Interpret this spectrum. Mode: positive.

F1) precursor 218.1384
208.933 46; 193.941 77; 183.081 46; 181.982 72; 173.013 36; 159.060 47; 145.100 102; 144.104 37; 138.963 37; 137.042 66; 130.052 55; 120.910 43; 119.021 76; 116.039 68; 109.064 47 C7H9O+; 103.051 24; 92.049 40 C6H6N+; 90.055 50 C3H8NO2+; 86.031 97; 85.028 999 C4H5O2+; 82.063 42
Call: Composition C10H20NO4+; not identified further. Retention 27 s.

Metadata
Source: Mus musculus
MS platform: maXis
Run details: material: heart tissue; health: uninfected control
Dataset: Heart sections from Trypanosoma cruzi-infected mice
